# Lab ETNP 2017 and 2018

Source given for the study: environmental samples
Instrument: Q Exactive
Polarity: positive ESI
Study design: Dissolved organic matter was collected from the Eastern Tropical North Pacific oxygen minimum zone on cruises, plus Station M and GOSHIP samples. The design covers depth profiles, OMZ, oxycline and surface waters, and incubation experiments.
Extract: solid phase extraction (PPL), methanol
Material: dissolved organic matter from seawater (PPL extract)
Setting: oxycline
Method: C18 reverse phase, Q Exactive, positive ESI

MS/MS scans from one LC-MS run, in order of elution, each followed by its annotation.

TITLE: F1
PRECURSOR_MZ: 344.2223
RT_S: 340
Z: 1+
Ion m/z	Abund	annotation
344.2222	999	C21H30NO3+ (precursor)
215.1670	136	C15H21N+•
200.1435	59	C14H18N+
298.2161	47	C20H28NO+ loss of CH2O2
214.1591	42	C15H20N+
326.2122	40	C21H28NO2+ loss of H2O
270.2217	21	C19H28N+ loss of C2H2O3
303.1214	15
303.1578	10
186.1273	9	C13H16N+
81.0699	9	C6H9+
110.0965	8	C7H12N+
185.1331	8	C14H17+
171.1175	8	C13H15+
119.0856	7	C9H11+
146.0962	7	C10H12N+
100.0756	7	C5H10NO+
300.2315	7	C20H30NO+ loss of CO2
//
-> Composition C21H30NO3+; not identified further. Estimated probability 0.99.

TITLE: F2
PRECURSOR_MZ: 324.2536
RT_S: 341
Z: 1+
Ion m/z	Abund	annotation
324.2537	999	C19H34NO3+ (precursor)
256.1910	174	C14H26NO3+ loss of C5H8
220.2064	109	C15H26N+
154.1225	101	C9H16NO+
180.1747	95	C12H22N+
87.0441	65	C4H7O2+
222.1851	58	C14H24NO+
289.1440	52
254.1755	51	C14H24NO3+ loss of C5H10
307.1554	48
182.1539	39	C11H20NO+
306.1731	31
306.2427	29	C19H32NO2+ loss of H2O
95.0858	28	C7H11+
116.0710	27	C5H10NO2+
238.1806	26	C14H24NO2+ loss of C5H10O
238.2173	25	C15H28NO+ loss of C4H6O2
250.9387	24
//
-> Best ion formula, uncertain: C19H34NO3+. Estimated probability 0.81.

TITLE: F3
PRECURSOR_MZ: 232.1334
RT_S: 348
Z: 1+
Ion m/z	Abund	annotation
232.1334	999	C14H18NO2+ (precursor)
138.0914	470	C8H12NO+ loss of C6H6O
84.0445	124	C4H6NO+
107.0491	54	C7H7O+
133.0649	30	C9H9O+ loss of C5H9NO
204.1383	20	C13H18NO+ loss of CO
124.0757	19	C7H10NO+
110.0600	12
//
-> Likely formula C14H17NO2 ([M+H]+, ion C14H18NO2+). Estimated probability 0.73.

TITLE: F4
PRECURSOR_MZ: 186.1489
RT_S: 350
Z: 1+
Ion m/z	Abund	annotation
186.1489	999	C10H20NO2+ (precursor)
137.0962	923	C9H13O+ loss of CH7NO
95.0856	780	C7H11+ loss of C3H9NO2
109.1013	762	C8H13+ loss of C2H7NO2
119.0856	559	C9H11+ loss of CH9NO2
154.1226	350	C9H16NO+ loss of CH4O
93.0700	248	C7H9+ loss of C3H11NO2
91.0543	241	C7H7+ loss of C3H13NO2
134.0965	152
128.1435	85
84.9598	79
136.1123	73	C9H14N+ loss of CH6O2
81.0701	60	C6H9+
112.1119	53	C7H14N+ loss of C3H6O2
100.0760	41
95.0491	39
79.0542	39	C6H7+
169.1220	36
//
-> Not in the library, but it fragments like gabapentin (NCC1(CC(=O)O)CCCCC1) offset by +14.0157 = +CH2. (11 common, 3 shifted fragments) Formula C10H19NO2, [M+H]+. The formula is firmer than the structure.

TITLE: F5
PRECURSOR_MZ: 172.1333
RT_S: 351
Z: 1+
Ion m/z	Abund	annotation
109.1013	999	C8H13+ loss of CH5NO2
148.9772	134
155.1067	100	C9H15O2+ loss of NH3
119.0856	79	C9H11+ loss of 2 H2O + NH3
95.0856	64	C7H11+ loss of C2H7NO2
137.0961	58	C9H13O+ loss of H2O + NH3
81.0701	54	C6H9+ loss of C3H9NO2
83.0857	50	C6H11+ loss of C3H7NO2
130.9665	43
125.9610	41
111.0805	35
172.1333	34	C9H18NO2+ (precursor)
91.0543	27
93.0700	26
85.0649	24
//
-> Likely formula C9H14O2 ([M+NH4]+, ion C9H18NO2+). Estimated probability 0.83.

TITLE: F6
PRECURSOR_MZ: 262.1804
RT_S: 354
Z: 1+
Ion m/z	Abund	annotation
117.0699	999	C9H9+
91.0543	891	C7H7+
185.1327	616	C14H17+ loss of C2H7NO2
262.1804	609	C16H24NO2+ (precursor)
143.0857	311	C11H11+
131.0856	275	C10H11+
209.1326	240	C16H17+ loss of 2 H2O + NH3
90.9766	212
145.1012	208	C11H13+
244.1699	208	C16H22NO+ loss of H2O
147.0807	141	C10H11O+
129.0697	128	C10H9+
199.1479	120	C15H19+ loss of CH5NO2
95.0856	116	C7H11+
227.1431	107	C16H19O+ loss of H2O + NH3
183.1172	75	C14H15+ loss of C2H9NO2
105.0699	75	C8H9+
188.0708	69
//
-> Composition C16H24NO2+; not identified further. Estimated probability 1.00.

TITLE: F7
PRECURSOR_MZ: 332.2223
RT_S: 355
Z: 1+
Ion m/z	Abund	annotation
332.2224	999	C20H30NO3+ (precursor)
288.2325	105	C19H30NO+ loss of CO2
162.1278	80	C11H16N+
107.0855	17	C8H11+
153.0911	15	C9H13O2+
125.0962	10	C8H13O+
272.2021	9
93.0699	8	C7H9+
//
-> Composition C20H30NO3+; not identified further. Estimated probability 0.98.

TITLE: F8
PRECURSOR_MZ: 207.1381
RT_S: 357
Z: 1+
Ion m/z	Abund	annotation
85.0286	999	C4H5O2+
123.1169	419	C9H15+ loss of C4H4O2
207.1383	389	C13H19O2+ (precursor)
151.0759	59	C9H11O2+ loss of C4H8
161.0965	57	C11H13O+ loss of C2H6O
189.0910	50
147.0807	41	C10H11O+ loss of C3H8O
81.0699	40	C6H9+
149.0963	37
119.0858	36
189.1277	36
147.1171	31
133.1013	27
121.1013	26
105.0701	25
107.0857	25
161.1327	22
109.0651	21
//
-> Composition C13H19O2+; not identified further. Estimated probability 1.00.
